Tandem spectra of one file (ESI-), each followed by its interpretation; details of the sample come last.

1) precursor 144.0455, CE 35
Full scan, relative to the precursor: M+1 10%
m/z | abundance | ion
41.0028 | 0.017 | C2HO-
41.9981 | 0.011 | 
61.9879 | 0.017 | 
65.9981 | 0.023 | C3NO- loss of C6H6
115.0422 | 0.010 | C8H5N-•
116.0500 | 0.063 | C8H6N- loss of CO
117.0340 | 0.009 | C8H5O- loss of HCN
126.0343 | 0.039 | 
142.0292 | 0.014 | 
144.0448 | 1.000 | C9H6NO- (precursor)
Result: [M-H]- of Indole-3-carboxaldehyde (C9H7NO); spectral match. O=Cc1c[nH]c2ccccc12. (Organoheterocyclic compounds > Indoles and derivatives). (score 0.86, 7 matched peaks). Retention time: 104 s.

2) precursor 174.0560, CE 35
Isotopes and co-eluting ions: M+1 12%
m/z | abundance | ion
128.0499 | 0.239 | C9H6N- loss of CH2O2
130.0656 | 1.000 | C9H8N- loss of CO2
Result: Composition C10H8NO2-; not identified further. Class: Indoles and derivatives. Estimated probability 1.00. Retention time: 106 s.

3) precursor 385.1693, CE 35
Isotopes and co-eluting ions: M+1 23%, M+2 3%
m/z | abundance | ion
96.9596 | 1.000 | HO4S-
98.9554 | 0.117 | 
129.0552 | 0.060 | C6H9O3-
Result: Ion C19H29O6S-, likely [M-H]- of C19H30O6S; structure open. Class: Steroids and steroid derivatives. Estimated probability 0.96. Retention time: 107 s.
Ranked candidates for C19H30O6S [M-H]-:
CC12CCC(OS(=O)(=O)O)CC1=CCC1C2CCC2(C)C(O)C(O)CC12 (0.10)
CC12CCC3C(CCC4C(O)C(OS(=O)(=O)O)CCC43C)C1CCC2=O (0.08)
11-beta-Hydroxyandrosterone-3-sulfate, CC12CC(O)C3C(CCC4CC(OS(=O)(=O)O)CCC43C)C1CCC2=O (0.08)
CC12CCC(O)CC1=CC(O)C1C2CCC2(C)C(OS(=O)(=O)O)CCC12 (0.03)
other (0.71)

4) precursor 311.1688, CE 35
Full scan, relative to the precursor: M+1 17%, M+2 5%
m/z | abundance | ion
134.0605 | 0.124 | 
135.0639 | 0.123 | 
183.0113 | 1.000 | C8H7O3S-
184.0191 | 0.244 | C8H8O3S-•
197.0271 | 0.052 | C9H9O3S-
198.0222 | 0.049 | 
199.0256 | 0.090 | 
311.1676 | 0.899 | C17H27O3S- (precursor)
Result: Ion C17H27O3S-, likely [M-H]- of C17H28O3S; structure open. Class: Benzene and substituted derivatives. Estimated probability 0.99. Retention time: 107 s.
Ranked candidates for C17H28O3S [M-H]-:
4-undecan-2-ylbenzenesulfonic acid, CCCCCCCCCC(C)c1ccc(S(=O)(=O)O)cc1 (0.05)
4-undecan-3-ylbenzenesulfonic acid, CCCCCCCCC(CC)c1ccc(S(=O)(=O)O)cc1 (0.05)
4-undecan-6-ylbenzenesulfonic acid, CCCCCC(CCCCC)c1ccc(S(=O)(=O)O)cc1 (0.03)
other (0.87)

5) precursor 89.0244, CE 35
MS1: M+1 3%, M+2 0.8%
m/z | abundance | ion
41.0029 | 0.263 | C2HO- loss of CH4O2
43.0185 | 1.000 | C2H3O- loss of CH2O2
89.0239 | 0.472 | C3H5O3- (precursor)
Result: Composition C3H5O3-; not identified further. Estimated probability 1.00. Retention time: 107 s.

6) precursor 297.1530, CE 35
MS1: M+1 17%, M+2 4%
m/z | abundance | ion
59.0134 | 0.060 | C2H3O2-
68.9954 | 0.040 | 
129.0551 | 0.139 | C6H9O3-
183.0114 | 1.000 | C8H7O3S-
184.0191 | 0.213 | C8H8O3S-•
196.9905 | 0.052 | 
197.0269 | 0.047 | C9H9O3S-
239.0006 | 0.070 | 
297.1520 | 0.779 | C16H25O3S- (precursor)
Result: Ion C16H25O3S-, likely [M-H]- of C16H26O3S; structure open. Class: Benzene and substituted derivatives. Estimated probability 0.95. Retention time: 109 s.
Ranked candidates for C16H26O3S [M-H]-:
4-decan-3-ylbenzenesulfonic acid, CCCCCCCC(CC)c1ccc(S(=O)(=O)O)cc1 (0.11)
4-decan-2-ylbenzenesulfonic acid, CCCCCCCCC(C)c1ccc(S(=O)(=O)O)cc1 (0.07)
4-decylbenzenesulfonic acid, CCCCCCCCCCc1ccc(S(=O)(=O)O)cc1 (0.05)
4-decan-5-ylbenzenesulfonic acid, CCCCCC(CCCC)c1ccc(S(=O)(=O)O)cc1 (0.04)
C10-LAS, CCCCCCC(CCC)c1ccc(S(=O)(=O)O)cc1 (0.04)
other (0.69)

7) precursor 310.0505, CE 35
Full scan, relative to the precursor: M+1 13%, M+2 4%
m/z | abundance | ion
92.0501 | 0.089 | C6H6N-
134.0605 | 1.000 | C8H8NO-
150.0554 | 0.066 | C8H8NO2-
198.0222 | 0.692 | C8H8NO3S-
Result: Ion C12H12N3O5S-, likely [M-H]- of C12H13N3O5S; structure open. Class: Benzene and substituted derivatives. Estimated probability 0.99. Retention time: 110 s.
Ranked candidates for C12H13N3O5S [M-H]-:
N4-acetyl-5-hydroxysulfamethoxazole*, CC(=O)Nc1ccc(S(=O)(=O)Nc2cc(CO)on2)cc1 (0.32)
COc1cc(NS(=O)(=O)c2ccc(NC(C)=O)cc2)no1 (in silico) (0.03)
other (0.65)

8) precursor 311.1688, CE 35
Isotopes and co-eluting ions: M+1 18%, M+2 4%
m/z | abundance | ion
79.9569 | 0.041 | 
183.0113 | 1.000 | C8H7O3S-
184.0191 | 0.213 | C8H8O3S-•
197.0268 | 0.044 | C9H9O3S-
311.1676 | 0.910 | C17H27O3S- (precursor)
Result: Ion C17H27O3S-, likely [M-H]- of C17H28O3S; structure open. Class: Benzene and substituted derivatives. Estimated probability 0.99. Retention time: 112 s.
Ranked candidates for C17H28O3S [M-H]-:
4-undecan-3-ylbenzenesulfonic acid, CCCCCCCCC(CC)c1ccc(S(=O)(=O)O)cc1 (0.13)
4-undecan-6-ylbenzenesulfonic acid, CCCCCC(CCCCC)c1ccc(S(=O)(=O)O)cc1 (0.11)
C11-LAS, CCCCCCC(CCCC)c1ccc(S(=O)(=O)O)cc1 (0.07)
4-undecan-2-ylbenzenesulfonic acid, CCCCCCCCCC(C)c1ccc(S(=O)(=O)O)cc1 (0.07)
other (0.62)

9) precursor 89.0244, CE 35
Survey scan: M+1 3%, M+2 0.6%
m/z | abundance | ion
41.0028 | 0.250 | C2HO- loss of CH4O2
43.0185 | 1.000 | C2H3O- loss of CH2O2
89.0239 | 0.492 | C3H5O3- (precursor)
Result: Composition C3H5O3-; not identified further. Estimated probability 1.00. Retention time: 112 s.

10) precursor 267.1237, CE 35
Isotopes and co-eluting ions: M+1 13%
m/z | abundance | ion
59.0135 | 0.084 | C2H3O2-
61.9880 | 0.057 | 
96.9597 | 0.054 | 
115.0396 | 0.340 | C5H7O3-
129.0553 | 1.000 | C6H9O3-
179.1438 | 0.365 | C12H19O- loss of C2O4
223.1337 | 0.417 | C13H19O3- loss of CO2
267.1240 | 0.042 | C14H19O5- (precursor)
Result: Ion C14H19O5-, likely [M-H]- of C14H20O5; structure open. Estimated probability 0.98. Retention time: 113 s.
Ranked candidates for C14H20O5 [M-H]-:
CCCCCc1oc(CCC(=O)O)c(C(=O)O)c1C (0.43)
2-(2-carboxyethyl)-4,5-dipropylfuran-3-carboxylic acid, CCCc1oc(CCC(=O)O)c(C(=O)O)c1CCC (0.04)
other (0.53)

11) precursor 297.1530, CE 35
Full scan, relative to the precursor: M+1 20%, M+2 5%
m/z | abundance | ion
59.0134 | 0.077 | C2H3O2-
79.9569 | 0.049 | 
129.0551 | 0.263 | C6H9O3-
183.0113 | 1.000 | C8H7O3S-
184.0191 | 0.206 | C8H8O3S-•
196.9903 | 0.065 | 
239.0009 | 0.084 | 
253.1336 | 0.041 | 
297.1519 | 0.792 | C16H25O3S- (precursor)
Result: Ion C16H25O3S-, likely [M-H]- of C16H26O3S; structure open. Class: Benzene and substituted derivatives. Estimated probability 0.94. Retention time: 114 s.
Ranked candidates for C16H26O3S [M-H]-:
4-decan-3-ylbenzenesulfonic acid, CCCCCCCC(CC)c1ccc(S(=O)(=O)O)cc1 (0.11)
4-decan-2-ylbenzenesulfonic acid, CCCCCCCCC(C)c1ccc(S(=O)(=O)O)cc1 (0.07)
4-decylbenzenesulfonic acid, CCCCCCCCCCc1ccc(S(=O)(=O)O)cc1 (0.05)
4-decan-5-ylbenzenesulfonic acid, CCCCCC(CCCC)c1ccc(S(=O)(=O)O)cc1 (0.04)
C10-LAS, CCCCCCC(CCC)c1ccc(S(=O)(=O)O)cc1 (0.04)
other (0.69)

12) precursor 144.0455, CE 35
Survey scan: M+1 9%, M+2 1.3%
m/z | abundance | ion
41.0029 | 0.017 | C2HO-
41.9981 | 0.012 | CNO-
50.0033 | 0.006 | C3N- loss of C6H6O
61.9879 | 0.021 | 
65.9982 | 0.025 | C3NO- loss of C6H6
115.0421 | 0.018 | C8H5N-•
116.0500 | 0.066 | C8H6N- loss of CO
117.0340 | 0.012 | C8H5O- loss of HCN
126.0343 | 0.039 | 
142.0290 | 0.010 | 
144.0448 | 1.000 | C9H6NO- (precursor)
Result: Formula C9H7NO, ion [M-H]-. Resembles Indole-3-carboxaldehyde (O=Cc1c[nH]c2ccccc12) but not peak for peak; possibly an isomer. Belongs to Organoheterocyclic compounds / Indoles and derivatives. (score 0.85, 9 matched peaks). Retention time: 114 s.

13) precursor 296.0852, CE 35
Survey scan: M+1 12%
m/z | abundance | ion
65.0142 | 0.081 | C3HN2-
65.9982 | 0.046 | C3NO-
68.0251 | 0.366 | 
73.0291 | 0.447 | C3H5O2-
93.0145 | 0.051 | 
96.9600 | 0.047 | 
108.0199 | 0.593 | C4H2N3O-
113.0204 | 0.221 | C6H3F2-
119.0300 | 0.116 | 
120.0254 | 0.060 | 
129.0552 | 0.110 | C6H9O3-
138.0669 | 0.111 | 
183.0121 | 0.061 | 
202.0420 | 0.219 | 
222.0481 | 1.000 | C10H6F2N3O- loss of C3H6O2
Result: Composition C13H12F2N3O3-; not identified further. Class: Benzene and substituted derivatives. Estimated probability 0.95. Retention time: 114 s.

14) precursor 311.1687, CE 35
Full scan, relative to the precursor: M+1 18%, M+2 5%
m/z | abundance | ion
79.9569 | 0.041 | 
183.0113 | 1.000 | C8H7O3S-
184.0191 | 0.206 | C8H8O3S-•
197.0270 | 0.051 | C9H9O3S-
311.1677 | 0.796 | C17H27O3S- (precursor)
Result: Ion C17H27O3S-, likely [M-H]- of C17H28O3S; structure open. Class: Benzene and substituted derivatives. Estimated probability 0.99. Retention time: 116 s.
Ranked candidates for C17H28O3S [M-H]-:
4-undecan-3-ylbenzenesulfonic acid, CCCCCCCCC(CC)c1ccc(S(=O)(=O)O)cc1 (0.13)
4-undecan-6-ylbenzenesulfonic acid, CCCCCC(CCCCC)c1ccc(S(=O)(=O)O)cc1 (0.11)
C11-LAS, CCCCCCC(CCCC)c1ccc(S(=O)(=O)O)cc1 (0.07)
4-undecan-2-ylbenzenesulfonic acid, CCCCCCCCCC(C)c1ccc(S(=O)(=O)O)cc1 (0.07)
other (0.62)

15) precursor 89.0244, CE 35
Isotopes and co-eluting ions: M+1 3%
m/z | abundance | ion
41.0029 | 0.281 | C2HO- loss of CH4O2
43.0185 | 1.000 | C2H3O- loss of CH2O2
89.0239 | 0.491 | C3H5O3- (precursor)
Result: Composition C3H5O3-; not identified further. Estimated probability 1.00. Retention time: 117 s.

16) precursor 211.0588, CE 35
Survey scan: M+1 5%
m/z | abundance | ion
41.9981 | 0.087 | 
59.0134 | 1.000 | C2H3O2-
115.0395 | 0.042 | C5H7O3- loss of C3H5NaO2
129.0551 | 0.548 | C6H9O3- loss of C2H3NaO2
Result: Composition C8H12NaO5-; not identified further. This ion alone may not settle the call. Estimated probability 0.91. Retention time: 118 s.

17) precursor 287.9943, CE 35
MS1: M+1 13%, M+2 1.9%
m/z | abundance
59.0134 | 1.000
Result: Unknown. Retention time: 118 s.

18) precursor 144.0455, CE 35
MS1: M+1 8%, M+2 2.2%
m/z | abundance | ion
41.0029 | 0.024 | C2HO-
41.9981 | 0.020 | CNO-
61.9879 | 0.031 | 
65.9981 | 0.026 | C3NO- loss of C6H6
115.0420 | 0.019 | C8H5N-•
116.0500 | 0.066 | C8H6N- loss of CO
118.1379 | 0.007 | 
126.0342 | 0.045 | 
142.0291 | 0.008 | 
144.0448 | 1.000 | C9H6NO- (precursor)
Result: Composition C9H6NO-; not identified further. Estimated probability 1.00. Retention time: 119 s.

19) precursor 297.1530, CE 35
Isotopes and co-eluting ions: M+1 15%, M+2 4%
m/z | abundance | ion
59.0135 | 0.086 | C2H3O2-
79.9570 | 0.053 | 
129.0551 | 0.384 | C6H9O3-
183.0113 | 1.000 | C8H7O3S-
184.0192 | 0.242 | C8H8O3S-•
196.9900 | 0.057 | 
239.0009 | 0.136 | 
297.1519 | 0.750 | C16H25O3S- (precursor)
Result: Ion C16H25O3S-, likely [M-H]- of C16H26O3S; structure open. Class: Benzene and substituted derivatives. Estimated probability 0.92. Retention time: 119 s.
Ranked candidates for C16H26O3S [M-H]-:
4-decan-3-ylbenzenesulfonic acid, CCCCCCCC(CC)c1ccc(S(=O)(=O)O)cc1 (0.11)
4-decan-2-ylbenzenesulfonic acid, CCCCCCCCC(C)c1ccc(S(=O)(=O)O)cc1 (0.07)
4-decylbenzenesulfonic acid, CCCCCCCCCCc1ccc(S(=O)(=O)O)cc1 (0.05)
4-decan-5-ylbenzenesulfonic acid, CCCCCC(CCCC)c1ccc(S(=O)(=O)O)cc1 (0.04)
C10-LAS, CCCCCCC(CCC)c1ccc(S(=O)(=O)O)cc1 (0.04)
other (0.69)

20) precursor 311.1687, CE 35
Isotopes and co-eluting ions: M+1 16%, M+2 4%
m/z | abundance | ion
79.9569 | 0.042 | 
129.0551 | 0.044 | C6H9O3-
183.0113 | 1.000 | C8H7O3S-
184.0192 | 0.196 | C8H8O3S-•
197.0270 | 0.049 | C9H9O3S-
311.1678 | 0.701 | C17H27O3S- (precursor)
Result: Ion C17H27O3S-, likely [M-H]- of C17H28O3S; structure open. Class: Benzene and substituted derivatives. Estimated probability 0.99. Retention time: 121 s.
Ranked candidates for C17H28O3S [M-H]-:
4-undecan-3-ylbenzenesulfonic acid, CCCCCCCCC(CC)c1ccc(S(=O)(=O)O)cc1 (0.13)
4-undecan-6-ylbenzenesulfonic acid, CCCCCC(CCCCC)c1ccc(S(=O)(=O)O)cc1 (0.11)
C11-LAS, CCCCCCC(CCCC)c1ccc(S(=O)(=O)O)cc1 (0.07)
4-undecan-2-ylbenzenesulfonic acid, CCCCCCCCCC(C)c1ccc(S(=O)(=O)O)cc1 (0.07)
other (0.62)

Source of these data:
Source: Homo sapiens
Mass spectrometer: Thermo Orbitrap Fusion Lumos Tribrid
Clinical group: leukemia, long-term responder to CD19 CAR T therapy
Method: HILIC negative
Time: day 28 after CAR T infusion
Treatment: CD19 CAR T cell therapy
Material: bone marrow serum
Sample: outcome: Long-term responders
Title: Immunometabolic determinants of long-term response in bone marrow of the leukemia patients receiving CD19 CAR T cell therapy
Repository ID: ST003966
